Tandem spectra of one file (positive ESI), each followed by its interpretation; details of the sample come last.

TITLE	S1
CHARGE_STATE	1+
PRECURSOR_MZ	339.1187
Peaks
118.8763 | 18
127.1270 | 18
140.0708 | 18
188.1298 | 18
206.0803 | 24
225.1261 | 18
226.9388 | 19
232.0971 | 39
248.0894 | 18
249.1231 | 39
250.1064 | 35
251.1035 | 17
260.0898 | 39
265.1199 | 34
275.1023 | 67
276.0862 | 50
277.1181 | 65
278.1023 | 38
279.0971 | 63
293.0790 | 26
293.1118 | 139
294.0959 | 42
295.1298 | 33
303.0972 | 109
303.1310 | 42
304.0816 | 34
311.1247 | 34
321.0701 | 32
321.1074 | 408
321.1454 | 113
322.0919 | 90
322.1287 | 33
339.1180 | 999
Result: Ion C15H19N2O7+, likely [M+H]+ of C15H18N2O7; structure open. Estimated probability 0.86. Elutes at 1.3 min.
Peak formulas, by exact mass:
  140.0708 C7H10NO2+ (loss of C8H9NO5)
  206.0803 C11H12NO3+ (loss of C4H7NO4)
  249.1231 C13H17N2O3+ (loss of C2H2O4)
  250.1064 C13H16NO4+ (loss of C2H3NO3)
  260.0898 C14H14NO4+ (loss of CH5NO3)
  275.1023 C14H15N2O4+ (loss of CH2O2 + H2O)
  276.0862 C14H14NO5+ (loss of CH5NO2)
  277.1181 C14H17N2O4+ (loss of CH2O3)
  279.0971 C13H15N2O5+ (loss of C2H4O2)
  293.1118 C14H17N2O5+ (loss of CH2O2)
  294.0959 C14H16NO6+ (loss of CH3NO)
  303.0972 C15H15N2O5+ (loss of 2 H2O)
  321.1074 C15H17N2O6+ (loss of H2O)
  322.0919 C15H16NO7+ (loss of NH3)
  339.1180 C15H19N2O7+ precursor

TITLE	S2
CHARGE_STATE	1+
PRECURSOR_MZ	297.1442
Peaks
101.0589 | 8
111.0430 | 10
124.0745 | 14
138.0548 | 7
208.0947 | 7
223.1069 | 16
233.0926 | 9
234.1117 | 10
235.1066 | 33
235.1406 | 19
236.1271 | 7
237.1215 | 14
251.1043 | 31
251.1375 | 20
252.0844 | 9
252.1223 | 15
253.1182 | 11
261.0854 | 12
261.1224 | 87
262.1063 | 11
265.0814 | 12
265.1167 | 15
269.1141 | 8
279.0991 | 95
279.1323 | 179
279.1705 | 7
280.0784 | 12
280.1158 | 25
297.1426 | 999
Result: Composition C14H21N2O5+; not identified further. Estimated probability 0.99. Elutes at 2.0 min.
Peak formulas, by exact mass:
  101.0589 C5H9O2+ (loss of C9H12N2O3)
  111.0430 C6H7O2+ (loss of C8H14N2O3)
  124.0745 C7H10NO+ (loss of C7H11NO4)
  138.0548 C7H8NO2+ (loss of C7H13NO3)
  223.1069 C11H15N2O3+ (loss of C3H6O2)
  234.1117 C13H16NO3+ (loss of CH5NO2)
  235.1066 C12H15N2O3+ (loss of C2H6O2)
  236.1271 C13H18NO3+ (loss of CH3NO2)
  237.1215 C12H17N2O3+ (loss of C2H4O2)
  251.1375 C13H19N2O3+ (loss of CH2O2)
  252.1223 C13H18NO4+ (loss of CH3NO)
  261.1224 C14H17N2O3+ (loss of 2 H2O)
  262.1063 C14H16NO4+ (loss of H2O + NH3)
  265.1167 C13H17N2O4+ (loss of CH4O)
  279.1323 C14H19N2O4+ (loss of H2O)
  280.1158 C14H18NO5+ (loss of NH3)
  297.1426 C14H21N2O5+ precursor

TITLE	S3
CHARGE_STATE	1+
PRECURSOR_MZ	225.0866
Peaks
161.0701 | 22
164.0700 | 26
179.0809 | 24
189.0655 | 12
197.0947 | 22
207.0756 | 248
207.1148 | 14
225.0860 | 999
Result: Ion C10H13N2O4+, likely [M+H]+ of C10H12N2O4; structure open. Estimated probability 0.89. Elutes at 2.7 min.
Peak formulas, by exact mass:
  161.0701 C9H9N2O+ (loss of CH2O2 + H2O)
  164.0700 C9H10NO2+ (loss of CH3NO2)
  179.0809 C9H11N2O2+ (loss of CH2O2)
  189.0655 C10H9N2O2+ (loss of 2 H2O)
  207.0756 C10H11N2O3+ (loss of H2O)
  225.0860 C10H13N2O4+ precursor

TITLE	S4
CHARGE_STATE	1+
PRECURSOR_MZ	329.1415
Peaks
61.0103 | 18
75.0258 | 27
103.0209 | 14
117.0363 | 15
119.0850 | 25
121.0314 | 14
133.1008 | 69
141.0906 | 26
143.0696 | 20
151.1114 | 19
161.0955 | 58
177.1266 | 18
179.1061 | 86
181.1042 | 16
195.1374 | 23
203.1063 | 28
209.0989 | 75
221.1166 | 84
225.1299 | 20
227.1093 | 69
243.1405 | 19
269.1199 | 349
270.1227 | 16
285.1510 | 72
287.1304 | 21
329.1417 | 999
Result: Precursor ion composition C16H25O5S+; no structure assigned. Elutes at 3.1 min.
Peak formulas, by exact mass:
  61.0103 C2H5S+
  75.0258 C3H7S+
  103.0209 C4H7OS+
  117.0363 C5H9OS+
  119.0850 C9H11+
  121.0314 C4H9O2S+
  133.1008 C10H13+ (loss of C6H12O5S)
  141.0906 C8H13O2+ (loss of C8H12O3S)
  143.0696 C7H11O3+ (loss of C9H14O2S)
  151.1114 C10H15O+ (loss of C6H10O4S)
  161.0955 C11H13O+ (loss of C5H12O4S)
  177.1266 C12H17O+ (loss of C4H8O4S)
  179.1061 C11H15O2+ (loss of C5H10O3S)
  181.1042 C11H17S+ (loss of C5H8O5)
  195.1374 C12H19O2+ (loss of C4H6O3S)
  203.1063 C13H15O2+ (loss of C3H10O3S)
  209.0989 C12H17OS+ (loss of C4H8O4)
  221.1166 C13H17O3+ (loss of C3H8O2S)
  225.1299 C13H21OS+ (loss of C3H4O4)
  227.1093 C12H19O2S+ (loss of C4H6O3)
  243.1405 C13H23O2S+ (loss of C3H2O3)
  269.1199 C14H21O3S+ (loss of C2H4O2)
  285.1510 C15H25O3S+ (loss of CO2)
  287.1304 C14H23O4S+ (loss of C2H2O)
  329.1417 C16H25O5S+ precursor

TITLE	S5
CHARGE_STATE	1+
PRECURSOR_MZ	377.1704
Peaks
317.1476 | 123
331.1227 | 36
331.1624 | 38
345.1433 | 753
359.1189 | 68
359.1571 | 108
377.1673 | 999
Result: Ion C19H25N2O6+, likely [M+H]+ of C19H24N2O6; structure open. Estimated probability 0.90. Elutes at 3.5 min.
Peak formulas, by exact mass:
  317.1476 C17H21N2O4+ (loss of C2H4O2)
  345.1433 C18H21N2O5+ (loss of CH4O)
  377.1673 C19H25N2O6+ precursor

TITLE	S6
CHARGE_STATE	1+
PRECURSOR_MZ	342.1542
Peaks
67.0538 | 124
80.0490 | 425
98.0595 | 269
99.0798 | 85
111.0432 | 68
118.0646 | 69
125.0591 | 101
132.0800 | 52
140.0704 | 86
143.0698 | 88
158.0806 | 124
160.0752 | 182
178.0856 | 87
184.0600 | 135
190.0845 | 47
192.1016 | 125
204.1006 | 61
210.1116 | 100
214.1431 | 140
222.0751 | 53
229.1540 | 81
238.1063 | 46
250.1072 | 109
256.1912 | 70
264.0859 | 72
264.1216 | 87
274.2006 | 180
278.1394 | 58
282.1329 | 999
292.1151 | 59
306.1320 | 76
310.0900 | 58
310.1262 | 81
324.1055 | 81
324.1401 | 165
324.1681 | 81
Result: Composition C16H24NO7+; not identified further. Estimated probability 0.99. Elutes at 3.5 min.
Peak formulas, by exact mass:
  67.0538 C5H7+
  80.0490 C5H6N+
  98.0595 C5H8NO+
  99.0798 C6H11O+
  111.0432 C6H7O2+
  118.0646 C8H8N+
  125.0591 C7H9O2+
  132.0800 C9H10N+
  140.0704 C7H10NO2+
  143.0698 C7H11O3+ (loss of C9H13NO4)
  158.0806 C7H12NO3+ (loss of C9H12O4)
  160.0752 C10H10NO+ (loss of C6H14O6)
  178.0856 C10H12NO2+ (loss of C6H12O5)
  184.0600 C8H10NO4+ (loss of C8H14O3)
  190.0845 C11H12NO2+ (loss of C5H12O5)
  192.1016 C11H14NO2+ (loss of C5H10O5)
  204.1006 C12H14NO2+ (loss of C4H10O5)
  210.1116 C11H16NO3+ (loss of C5H8O4)
  214.1431 C11H20NO3+ (loss of C5H4O4)
  222.0751 C11H12NO4+ (loss of C5H12O3)
  238.1063 C12H16NO4+ (loss of C4H8O3)
  250.1072 C13H16NO4+ (loss of C3H8O3)
  264.0859 C13H14NO5+ (loss of C3H10O2)
  264.1216 C14H18NO4+ (loss of C2H6O3)
  282.1329 C14H20NO5+ (loss of C2H4O2)
  306.1320 C16H20NO5+ (loss of 2 H2O)
  310.1262 C15H20NO6+ (loss of CH4O)

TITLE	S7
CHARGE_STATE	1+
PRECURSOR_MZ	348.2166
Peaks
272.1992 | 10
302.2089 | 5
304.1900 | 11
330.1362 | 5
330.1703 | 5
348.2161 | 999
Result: Composition C20H30NO4+; not identified further. Estimated probability 0.99. Elutes at 4.1 min.
Peak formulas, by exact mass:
  272.1992 C18H26NO+ (loss of C2H4O3)
  304.1900 C18H26NO3+ (loss of C2H4O)
  348.2161 C20H30NO4+ precursor

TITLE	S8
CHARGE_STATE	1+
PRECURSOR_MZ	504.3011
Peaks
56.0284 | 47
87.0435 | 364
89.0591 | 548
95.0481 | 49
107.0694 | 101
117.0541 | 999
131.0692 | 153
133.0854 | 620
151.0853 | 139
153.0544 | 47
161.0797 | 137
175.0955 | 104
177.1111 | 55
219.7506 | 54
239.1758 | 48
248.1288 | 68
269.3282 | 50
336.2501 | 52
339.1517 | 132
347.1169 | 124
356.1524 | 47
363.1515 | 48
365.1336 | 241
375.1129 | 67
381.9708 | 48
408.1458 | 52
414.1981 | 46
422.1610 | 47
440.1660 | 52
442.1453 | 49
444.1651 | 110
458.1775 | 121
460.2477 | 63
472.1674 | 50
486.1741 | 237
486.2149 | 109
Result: Ion C21H46NO12+, likely [M+NH4]+ of C21H42O12; structure open. Class: Carboxylic acids and derivatives. Estimated probability 0.95. Elutes at 4.3 min.
Peak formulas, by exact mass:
  87.0435 C4H7O2+
  89.0591 C4H9O2+
  95.0481 C6H7O+
  107.0694 C4H11O3+
  117.0541 C5H9O3+
  131.0692 C6H11O3+
  133.0854 C6H13O3+
  153.0544 C8H9O3+
  161.0797 C7H13O4+
  175.0955 C8H15O4+
  177.1111 C8H17O4+
  347.1169 C11H23O12+ (loss of C10H23N)
Chance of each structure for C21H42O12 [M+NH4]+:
  COC(=O)COCCOCCOCCOCCOCCOCCOCCOCCOCCO 0.31
  O=C(O)CCOCCOCCOCCOCCOCCOCCOCCOCCOCCO 0.18
  other 0.51

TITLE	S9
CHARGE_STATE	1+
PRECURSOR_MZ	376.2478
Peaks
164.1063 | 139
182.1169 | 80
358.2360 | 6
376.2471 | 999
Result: Composition C22H34NO4+; not identified further. Estimated probability 0.99. Elutes at 4.5 min.
Peak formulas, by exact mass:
  164.1063 C10H14NO+
  182.1169 C10H16NO2+ (loss of C12H18O2)
  358.2360 C22H32NO3+ (loss of H2O)
  376.2471 C22H34NO4+ precursor

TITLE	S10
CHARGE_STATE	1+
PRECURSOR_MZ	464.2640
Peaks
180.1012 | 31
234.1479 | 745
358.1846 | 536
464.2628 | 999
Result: Ion formula probably C25H38NO7+. Estimated probability 0.54. Elutes at 4.6 min.
Peak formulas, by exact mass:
  180.1012 C10H14NO2+
  234.1479 C14H20NO2+
  358.1846 C17H28NO7+ (loss of C8H10)
  464.2628 C25H38NO7+ precursor

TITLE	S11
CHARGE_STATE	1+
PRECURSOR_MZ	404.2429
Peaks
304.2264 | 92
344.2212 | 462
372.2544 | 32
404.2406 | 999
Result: Composition C23H34NO5+; not identified further. Estimated probability 0.99. Elutes at 5.1 min.
Peak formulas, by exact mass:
  304.2264 C19H30NO2+ (loss of C4H4O3)
  344.2212 C21H30NO3+ (loss of C2H4O2)
  404.2406 C23H34NO5+ precursor

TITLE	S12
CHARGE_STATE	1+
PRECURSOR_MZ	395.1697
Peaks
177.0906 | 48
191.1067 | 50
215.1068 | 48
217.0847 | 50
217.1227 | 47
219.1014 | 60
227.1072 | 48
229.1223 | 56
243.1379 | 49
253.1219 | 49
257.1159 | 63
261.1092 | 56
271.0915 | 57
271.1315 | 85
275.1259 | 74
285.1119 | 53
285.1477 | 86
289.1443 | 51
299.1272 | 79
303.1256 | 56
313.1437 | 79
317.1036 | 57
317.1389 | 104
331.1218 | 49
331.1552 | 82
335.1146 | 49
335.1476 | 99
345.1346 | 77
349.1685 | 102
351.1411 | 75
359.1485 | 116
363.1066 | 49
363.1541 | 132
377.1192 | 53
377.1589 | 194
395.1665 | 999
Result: Ion C20H27O8+, likely [M+H]+ of C20H26O8; structure open. Estimated probability 0.90. Elutes at 5.2 min.
Peak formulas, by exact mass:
  177.0906 C11H13O2+
  191.1067 C12H15O2+
  217.0847 C13H13O3+ (loss of C7H14O5)
  219.1014 C13H15O3+ (loss of C7H12O5)
  253.1219 C17H17O2+ (loss of C3H10O6)
  257.1159 C16H17O3+ (loss of C4H10O5)
  271.1315 C17H19O3+ (loss of C3H8O5)
  275.1259 C16H19O4+ (loss of C4H8O4)
  285.1477 C18H21O3+ (loss of C2H6O5)
  299.1272 C18H19O4+ (loss of C2H8O4)
  335.1476 C18H23O6+ (loss of C2H4O2)
  351.1411 C18H23O7+ (loss of C2H4O)
  359.1485 C20H23O6+ (loss of 2 H2O)
  377.1589 C20H25O7+ (loss of H2O)
  395.1665 C20H27O8+ precursor

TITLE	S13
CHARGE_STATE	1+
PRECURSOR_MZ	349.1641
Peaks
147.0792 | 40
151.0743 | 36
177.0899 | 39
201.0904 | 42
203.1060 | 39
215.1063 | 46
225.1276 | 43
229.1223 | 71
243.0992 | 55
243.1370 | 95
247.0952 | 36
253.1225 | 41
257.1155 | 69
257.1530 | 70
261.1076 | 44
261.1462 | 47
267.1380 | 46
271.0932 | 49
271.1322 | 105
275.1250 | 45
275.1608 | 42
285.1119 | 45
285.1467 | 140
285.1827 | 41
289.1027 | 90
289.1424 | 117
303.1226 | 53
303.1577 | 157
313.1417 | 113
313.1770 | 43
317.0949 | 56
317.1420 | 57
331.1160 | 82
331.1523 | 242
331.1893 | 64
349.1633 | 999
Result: Ion C19H25O6+, likely [M+H]+ of C19H24O6; structure open. Estimated probability 0.95. Elutes at 5.7 min.
Peak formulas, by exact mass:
  147.0792 C10H11O+
  151.0743 C9H11O2+ (loss of C10H14O4)
  177.0899 C11H13O2+ (loss of C8H12O4)
  201.0904 C13H13O2+ (loss of C6H12O4)
  203.1060 C13H15O2+ (loss of C6H10O4)
  215.1063 C14H15O2+ (loss of C5H10O4)
  243.1370 C16H19O2+ (loss of C3H6O4)
  247.0952 C14H15O4+ (loss of C5H10O2)
  257.1155 C16H17O3+ (loss of C3H8O3)
  257.1530 C17H21O2+ (loss of C2H4O4)
  271.1322 C17H19O3+ (loss of C2H6O3)
  285.1119 C17H17O4+ (loss of C2H8O2)
  285.1467 C18H21O3+ (loss of CH2O2 + H2O)
  289.1424 C17H21O4+ (loss of C2H4O2)
  303.1577 C18H23O4+ (loss of CH2O2)
  313.1417 C19H21O4+ (loss of 2 H2O)
  331.1523 C19H23O5+ (loss of H2O)
  349.1633 C19H25O6+ precursor

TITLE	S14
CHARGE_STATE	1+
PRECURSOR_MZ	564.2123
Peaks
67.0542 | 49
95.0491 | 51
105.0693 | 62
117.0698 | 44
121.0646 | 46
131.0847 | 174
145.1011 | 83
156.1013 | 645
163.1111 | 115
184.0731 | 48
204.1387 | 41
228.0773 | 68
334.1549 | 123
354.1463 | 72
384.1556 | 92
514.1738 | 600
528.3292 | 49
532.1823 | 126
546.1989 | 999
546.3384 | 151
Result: Formula C23H27F2N9O6 ([M+H]+), rings plus double bonds: 14. No structure assigned. Elutes at 5.7 min.
Peak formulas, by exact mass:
  67.0542 C5H7+
  105.0693 C8H9+
  131.0847 C10H11+
  156.1013 C8H14NO2+
  163.1111 C11H15O+
  204.1387 C10H19FNO2+
  514.1738 C22H22F2N9O4+ (loss of CH6O2)
  532.1823 C22H24F2N9O5+ (loss of CH4O)
  546.1989 C23H26F2N9O5+ (loss of H2O)

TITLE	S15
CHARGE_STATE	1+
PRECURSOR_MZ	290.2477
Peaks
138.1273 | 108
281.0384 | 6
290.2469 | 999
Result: Composition C19H32NO+; not identified further. Estimated probability 0.98. Elutes at 6.0 min.
Peak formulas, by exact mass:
  138.1273 C9H16N+ (loss of C10H16O)
  290.2469 C19H32NO+ precursor

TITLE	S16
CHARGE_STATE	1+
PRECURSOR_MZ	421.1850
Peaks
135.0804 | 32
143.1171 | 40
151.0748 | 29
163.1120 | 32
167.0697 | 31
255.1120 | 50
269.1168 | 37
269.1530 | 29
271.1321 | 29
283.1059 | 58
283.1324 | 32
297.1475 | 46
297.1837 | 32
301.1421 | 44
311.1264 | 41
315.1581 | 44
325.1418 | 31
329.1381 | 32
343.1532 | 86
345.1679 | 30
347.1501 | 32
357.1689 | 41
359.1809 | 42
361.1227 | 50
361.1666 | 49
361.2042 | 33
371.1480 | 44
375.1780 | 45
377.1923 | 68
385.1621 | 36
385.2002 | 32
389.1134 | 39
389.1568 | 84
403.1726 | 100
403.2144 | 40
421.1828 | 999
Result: Composition C22H29O8+; not identified further. Estimated probability 0.93. Elutes at 6.3 min.
Peak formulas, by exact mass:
  135.0804 C9H11O+
  151.0748 C9H11O2+
  163.1120 C11H15O+
  167.0697 C9H11O3+
  269.1168 C17H17O3+ (loss of C5H12O5)
  269.1530 C18H21O2+ (loss of C4H8O6)
  271.1321 C17H19O3+ (loss of C5H10O5)
  283.1324 C18H19O3+ (loss of C4H10O5)
  297.1475 C19H21O3+ (loss of C3H8O5)
  297.1837 C20H25O2+ (loss of C2H4O6)
  301.1421 C18H21O4+ (loss of C4H8O4)
  311.1264 C19H19O4+ (loss of C3H10O4)
  315.1581 C19H23O4+ (loss of C3H6O4)
  325.1418 C20H21O4+ (loss of C2H8O4)
  329.1381 C19H21O5+ (loss of C3H8O3)
  343.1532 C20H23O5+ (loss of C2H6O3)
  345.1679 C20H25O5+ (loss of C2H4O3)
  357.1689 C21H25O5+ (loss of CH2O2 + H2O)
  371.1480 C21H23O6+ (loss of CH6O2)
  375.1780 C21H27O6+ (loss of CH2O2)
  385.1621 C22H25O6+ (loss of 2 H2O)
  389.1568 C21H25O7+ (loss of CH4O)
  403.1726 C22H27O7+ (loss of H2O)
  421.1828 C22H29O8+ precursor

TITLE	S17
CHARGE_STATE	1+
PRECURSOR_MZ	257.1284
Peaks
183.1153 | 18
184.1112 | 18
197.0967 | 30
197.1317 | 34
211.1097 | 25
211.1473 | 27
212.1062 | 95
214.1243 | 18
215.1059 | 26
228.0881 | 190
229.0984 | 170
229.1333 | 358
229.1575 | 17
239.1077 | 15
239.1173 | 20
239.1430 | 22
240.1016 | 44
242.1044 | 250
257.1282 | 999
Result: Composition C15H17N2O2+; not identified further. Estimated probability 1.00. Elutes at 6.4 min.
Peak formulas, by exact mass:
  183.1153 C14H15+ (loss of CH2N2O2)
  184.1112 C13H14N+ (loss of C2H3NO2)
  212.1062 C14H14NO+ (loss of CH3NO)
  215.1059 C14H15O2+ (loss of CH2N2)
  228.0881 C13H12N2O2+•
  229.1333 C14H17N2O+ (loss of CO)
  239.1173 C15H15N2O+ (loss of H2O)
  240.1016 C15H14NO2+ (loss of NH3)
  242.1044 C14H14N2O2+•
  257.1282 C15H17N2O2+ precursor

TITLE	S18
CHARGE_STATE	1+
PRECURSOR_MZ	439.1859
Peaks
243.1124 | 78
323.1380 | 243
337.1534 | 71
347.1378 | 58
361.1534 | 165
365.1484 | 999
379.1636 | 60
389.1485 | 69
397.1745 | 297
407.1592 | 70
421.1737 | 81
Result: Ion C24H27N2O6+, likely [M+H]+ of C24H26N2O6; structure open. Estimated probability 0.88. Elutes at 7.4 min.
Peak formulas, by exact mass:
  243.1124 C14H15N2O2+ (loss of C10H12O4)
  323.1380 C19H19N2O3+ (loss of C5H8O3)
  337.1534 C20H21N2O3+ (loss of C4H6O3)
  347.1378 C21H19N2O3+ (loss of C3H8O3)
  361.1534 C22H21N2O3+ (loss of C2H6O3)
  365.1484 C21H21N2O4+ (loss of C3H6O2)
  379.1636 C22H23N2O4+ (loss of C2H4O2)
  389.1485 C23H21N2O4+ (loss of CH6O2)
  397.1745 C22H25N2O5+ (loss of C2H2O)
  407.1592 C23H23N2O5+ (loss of CH4O)
  421.1737 C24H25N2O5+ (loss of H2O)

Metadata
Source given for the study: environmental samples
MS platform: LTQ Orbitrap Elite
Material: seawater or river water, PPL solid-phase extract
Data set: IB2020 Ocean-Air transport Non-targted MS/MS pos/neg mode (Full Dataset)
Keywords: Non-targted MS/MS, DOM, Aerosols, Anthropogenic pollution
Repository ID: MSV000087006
